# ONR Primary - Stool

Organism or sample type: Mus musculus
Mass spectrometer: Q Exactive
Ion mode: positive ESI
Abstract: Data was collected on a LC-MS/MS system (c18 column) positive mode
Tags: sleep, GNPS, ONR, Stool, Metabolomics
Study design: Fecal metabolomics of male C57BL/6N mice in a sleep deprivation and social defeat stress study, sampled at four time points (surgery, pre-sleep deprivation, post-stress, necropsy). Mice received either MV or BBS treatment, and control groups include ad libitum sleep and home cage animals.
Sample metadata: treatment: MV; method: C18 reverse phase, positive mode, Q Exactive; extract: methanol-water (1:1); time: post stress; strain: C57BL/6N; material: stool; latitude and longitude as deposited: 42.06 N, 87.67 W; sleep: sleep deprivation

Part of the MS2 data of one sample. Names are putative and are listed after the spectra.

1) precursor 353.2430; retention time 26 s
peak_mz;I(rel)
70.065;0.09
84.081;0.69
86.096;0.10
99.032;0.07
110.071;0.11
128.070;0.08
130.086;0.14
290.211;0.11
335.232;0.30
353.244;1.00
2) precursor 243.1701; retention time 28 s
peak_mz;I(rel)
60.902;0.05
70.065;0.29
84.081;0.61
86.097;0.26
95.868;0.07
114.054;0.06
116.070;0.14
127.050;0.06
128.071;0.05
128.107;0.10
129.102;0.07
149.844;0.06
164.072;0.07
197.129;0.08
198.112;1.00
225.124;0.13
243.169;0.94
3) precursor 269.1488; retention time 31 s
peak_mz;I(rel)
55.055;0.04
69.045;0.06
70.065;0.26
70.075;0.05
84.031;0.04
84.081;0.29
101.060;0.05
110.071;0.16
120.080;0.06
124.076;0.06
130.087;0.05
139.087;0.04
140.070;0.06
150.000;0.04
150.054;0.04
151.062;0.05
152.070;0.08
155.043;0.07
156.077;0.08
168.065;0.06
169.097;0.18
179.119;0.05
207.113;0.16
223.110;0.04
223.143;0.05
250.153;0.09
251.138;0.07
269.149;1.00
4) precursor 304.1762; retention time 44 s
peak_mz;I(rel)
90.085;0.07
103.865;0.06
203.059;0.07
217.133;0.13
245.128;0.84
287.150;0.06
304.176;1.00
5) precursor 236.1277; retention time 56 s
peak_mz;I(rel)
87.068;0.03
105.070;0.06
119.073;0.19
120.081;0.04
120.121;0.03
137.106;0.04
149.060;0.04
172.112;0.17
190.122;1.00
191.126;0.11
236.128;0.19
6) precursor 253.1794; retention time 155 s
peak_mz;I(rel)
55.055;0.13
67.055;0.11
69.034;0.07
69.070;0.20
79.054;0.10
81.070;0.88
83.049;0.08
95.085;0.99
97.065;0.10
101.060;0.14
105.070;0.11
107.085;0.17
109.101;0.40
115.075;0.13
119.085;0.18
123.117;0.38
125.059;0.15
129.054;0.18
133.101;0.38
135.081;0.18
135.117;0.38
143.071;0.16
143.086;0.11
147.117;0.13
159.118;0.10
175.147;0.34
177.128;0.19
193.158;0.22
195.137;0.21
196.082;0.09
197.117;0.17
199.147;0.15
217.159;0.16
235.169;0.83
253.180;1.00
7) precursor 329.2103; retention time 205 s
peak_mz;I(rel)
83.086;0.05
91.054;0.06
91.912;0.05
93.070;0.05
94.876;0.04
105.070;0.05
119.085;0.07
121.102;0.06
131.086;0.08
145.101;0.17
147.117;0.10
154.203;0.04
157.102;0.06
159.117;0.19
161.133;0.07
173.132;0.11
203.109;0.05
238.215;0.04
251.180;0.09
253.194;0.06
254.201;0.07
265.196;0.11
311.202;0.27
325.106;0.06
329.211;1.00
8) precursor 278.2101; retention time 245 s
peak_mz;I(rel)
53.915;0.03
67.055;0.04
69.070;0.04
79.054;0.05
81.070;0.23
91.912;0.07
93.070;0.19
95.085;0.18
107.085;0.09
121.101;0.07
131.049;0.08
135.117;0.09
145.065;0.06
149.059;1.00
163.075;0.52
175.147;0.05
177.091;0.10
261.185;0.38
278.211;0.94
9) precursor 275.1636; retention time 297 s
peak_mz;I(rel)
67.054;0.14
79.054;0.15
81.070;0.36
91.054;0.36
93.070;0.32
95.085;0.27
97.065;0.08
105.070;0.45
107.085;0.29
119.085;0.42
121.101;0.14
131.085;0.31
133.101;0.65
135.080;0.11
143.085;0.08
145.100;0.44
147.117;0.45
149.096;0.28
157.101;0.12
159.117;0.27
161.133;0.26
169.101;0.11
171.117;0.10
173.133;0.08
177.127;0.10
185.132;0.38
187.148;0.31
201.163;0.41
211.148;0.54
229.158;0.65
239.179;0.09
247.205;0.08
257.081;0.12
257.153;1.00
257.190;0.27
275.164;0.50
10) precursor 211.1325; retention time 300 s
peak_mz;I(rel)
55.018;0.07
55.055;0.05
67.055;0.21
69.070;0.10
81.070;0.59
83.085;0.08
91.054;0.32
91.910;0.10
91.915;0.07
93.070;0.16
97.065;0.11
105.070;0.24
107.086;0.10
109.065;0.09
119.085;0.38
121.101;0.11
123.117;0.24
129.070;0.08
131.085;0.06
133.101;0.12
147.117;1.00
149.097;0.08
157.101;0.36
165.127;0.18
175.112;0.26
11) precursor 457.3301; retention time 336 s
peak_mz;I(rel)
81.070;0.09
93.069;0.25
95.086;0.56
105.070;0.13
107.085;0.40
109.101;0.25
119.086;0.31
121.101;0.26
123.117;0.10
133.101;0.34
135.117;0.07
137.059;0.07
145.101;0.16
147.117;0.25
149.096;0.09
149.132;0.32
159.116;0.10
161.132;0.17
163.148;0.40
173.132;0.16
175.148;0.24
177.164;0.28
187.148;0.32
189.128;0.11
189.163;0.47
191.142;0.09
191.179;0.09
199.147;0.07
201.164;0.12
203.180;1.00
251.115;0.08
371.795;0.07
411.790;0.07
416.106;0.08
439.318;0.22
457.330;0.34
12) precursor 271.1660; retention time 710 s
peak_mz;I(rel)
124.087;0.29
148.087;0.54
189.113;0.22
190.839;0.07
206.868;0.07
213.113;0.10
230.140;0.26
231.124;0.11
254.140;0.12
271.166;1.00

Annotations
1 (353.2430): Ion formula C19H33N2O4+; adduct and structure open. Class: Carboxylic acids and derivatives.
Ranked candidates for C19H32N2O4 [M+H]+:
CC(C)CC(=NCCCCC(N)C(=O)O)C1=C(O)CC(C)(C)CC1=O, p=0.35
other, p=0.65
Peak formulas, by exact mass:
70.065 C4H8N+
84.081 C5H10N+
86.096 C5H12N+
128.070 C6H10NO2+
130.086 C6H12NO2+
290.211 C18H28NO2+
335.232 C19H31N2O3+
353.244 C19H33N2O4+ precursor
2 (243.1701): C12H23N2O3+; most likely C12H22N2O3 as [M+H]+. No structure assigned. Class: Carboxylic acids and derivatives.
Ranked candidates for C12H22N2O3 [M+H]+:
CN(C)CCCCC(=O)N1CCCC1C(=O)O (in silico), p=0.19
1-(7-aminoheptanoyl)pyrrolidine-2-carboxylic acid, NCCCCCCC(=O)N1CCCC1C(=O)O, p=0.08
other, p=0.73
Peak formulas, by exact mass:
70.065 C4H8N+
84.081 C5H10N+
86.097 C5H12N+
114.054 C5H8NO2+
116.070 C5H10NO2+
127.050 C5H7N2O2+
128.071 C6H10NO2+
128.107 C7H14NO+
129.102 C6H13N2O+
197.129 C10H17N2O2+
198.112 C10H16NO3+
243.169 C12H23N2O3+ precursor
3 (269.1488): Ion formula probably C13H21N2O4+.
Ranked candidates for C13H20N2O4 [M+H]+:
Cc1ncc(CO)c(CNC(C(=O)O)C(C)C)c1O, p=0.20
other, p=0.80
Peak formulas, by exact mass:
55.055 C4H7+
69.045 C3H5N2+
70.065 C4H8N+
84.081 C5H10N+
101.060 C5H9O2+
120.080 C8H10N+
124.076 C7H10NO+
130.087 C6H12NO2+
139.087 C7H11N2O+
140.070 C7H10NO2+
150.054 C8H8NO2+
151.062 C8H9NO2+•
152.070 C8H10NO2+
168.065 C8H10NO3+
169.097 C8H13N2O2+
207.113 C11H15N2O2+
223.143 C12H19N2O2+
251.138 C13H19N2O3+
269.149 C13H21N2O4+ precursor
4 (304.1762): C15H22N5O2+; most likely C15H21N5O2 as [M+H]+. No structure assigned. (p = 0.97).
Ranked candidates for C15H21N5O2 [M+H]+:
N=C(N)NCCCC1NC(=O)C(Cc2ccccc2)NC1=O, p=0.41
other, p=0.59
Peak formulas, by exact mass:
217.133 C13H17N2O+
245.128 C14H17N2O2+
287.150 C15H19N4O2+
304.176 C15H22N5O2+ precursor
5 (236.1277): C13H18NO3+; most likely C13H17NO3 as [M+H]+. No structure assigned. Class: Carboxylic acids and derivatives.
Ranked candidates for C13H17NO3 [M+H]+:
CC(=O)C(C)NC(Cc1ccccc1)C(=O)O (in silico), p=0.19
other, p=0.81
Peak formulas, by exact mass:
105.070 C8H9+
119.073 C8H9N+•
120.081 C8H10N+
172.112 C12H14N+
190.122 C12H16NO+
236.128 C13H18NO3+ precursor
6 (253.1794): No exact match. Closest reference: b-Caryophyllene oxide, C=C1CCC2OC2(C)CCC2C1CC2(C)C ([M+H]+ 221.1900), shifted by +31.9898 (+O2). Ion C15H25O3+, neutral C15H24O3. The scaffold is a hypothesis.
Peak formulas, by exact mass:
55.055 C4H7+
67.055 C5H7+
69.070 C5H9+
79.054 C6H7+
81.070 C6H9+
83.049 C5H7O+
95.085 C7H11+
97.065 C6H9O+
101.060 C5H9O2+
105.070 C8H9+
107.085 C8H11+
109.101 C8H13+
115.075 C6H11O2+
119.085 C9H11+
123.117 C9H15+
125.059 C7H9O2+
129.054 C6H9O3+
133.101 C10H13+
135.117 C10H15+
143.071 C7H11O3+
147.117 C11H15+
175.147 C13H19+
195.137 C12H19O2+
197.117 C11H17O3+
235.169 C15H23O2+
253.180 C15H25O3+ precursor
7 (329.2103): Ion formula C21H29O3+; adduct and structure open.
Peak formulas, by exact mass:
83.086 C6H11+
91.054 C7H7+
93.070 C7H9+
105.070 C8H9+
119.085 C9H11+
121.102 C9H13+
131.086 C10H11+
145.101 C11H13+
147.117 C11H15+
157.102 C12H13+
159.117 C12H15+
161.133 C12H17+
173.132 C13H17+
253.194 C19H25+
265.196 C20H25+
311.202 C21H27O2+
329.211 C21H29O3+ precursor
8 (278.2101): Ion formula C17H28NO2+; adduct and structure open. (p = 0.99).
Peak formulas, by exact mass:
67.055 C5H7+
69.070 C5H9+
79.054 C6H7+
81.070 C6H9+
93.070 C7H9+
95.085 C7H11+
107.085 C8H11+
121.101 C9H13+
131.049 C9H7O+
135.117 C10H15+
145.065 C10H9O+
149.059 C9H9O2+
163.075 C10H11O2+
175.147 C13H19+
177.091 C11H13O2+
261.185 C17H25O2+
278.211 C17H28NO2+ precursor
9 (275.1636): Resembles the [M+H-H2O]+ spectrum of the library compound (CC1(C(=O)O)CCCC2(C)C1CCC13CC(CCC21)C1(CO)OC31, m/z 317.2111); the precursor differs by -C3H6. That gives C17H23O3+. Treat the relationship as a lead only.
Peak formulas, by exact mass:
67.054 C5H7+
79.054 C6H7+
81.070 C6H9+
91.054 C7H7+
93.070 C7H9+
95.085 C7H11+
105.070 C8H9+
107.085 C8H11+
119.085 C9H11+
121.101 C9H13+
131.085 C10H11+
133.101 C10H13+
143.085 C11H11+
145.100 C11H13+
147.117 C11H15+
157.101 C12H13+
159.117 C12H15+
169.101 C13H13+
171.117 C13H15+
173.133 C13H17+
185.132 C14H17+
201.163 C15H21+
211.148 C16H19+
229.158 C16H21O+
257.153 C17H21O2+
275.164 C17H23O3+ precursor
10 (211.1325): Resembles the [M+H]+ spectrum of FA 12:2;O2 (m/z 229.1434); the precursor differs by -H2O. That gives C12H19O3+. Likely change: water lost: an anhydro form, or an in-source dehydration ion of the same compound. The formula is firmer than the structure.
Peak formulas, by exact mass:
55.018 C3H3O+
55.055 C4H7+
67.055 C5H7+
69.070 C5H9+
81.070 C6H9+
83.085 C6H11+
91.054 C7H7+
93.070 C7H9+
97.065 C6H9O+
105.070 C8H9+
107.086 C8H11+
109.065 C7H9O+
119.085 C9H11+
121.101 C9H13+
123.117 C9H15+
129.070 C10H9+
133.101 C10H13+
147.117 C11H15+
157.101 C12H13+
165.127 C11H17O+
175.112 C12H15O+
11 (457.3301): Ion formula C29H45O4+; adduct and structure open.
Peak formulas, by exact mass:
81.070 C6H9+
93.069 C7H9+
95.086 C7H11+
105.070 C8H9+
107.085 C8H11+
109.101 C8H13+
119.086 C9H11+
121.101 C9H13+
123.117 C9H15+
133.101 C10H13+
135.117 C10H15+
137.059 C8H9O2+
145.101 C11H13+
147.117 C11H15+
149.096 C10H13O+
149.132 C11H17+
159.116 C12H15+
161.132 C12H17+
163.148 C12H19+
173.132 C13H17+
175.148 C13H19+
177.164 C13H21+
187.148 C14H19+
189.128 C13H17O+
189.163 C14H21+
191.142 C13H19O+
191.179 C14H23+
201.164 C15H21+
203.180 C15H23+
439.318 C29H43O3+
457.330 C29H45O4+ precursor
12 (271.1660): Ion formula probably C14H19N6+.
Peak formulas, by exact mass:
124.087 C6H10N3+
148.087 C8H10N3+
189.113 C10H13N4+
213.113 C12H13N4+
230.140 C12H16N5+
254.140 C14H16N5+
271.166 C14H19N6+ precursor
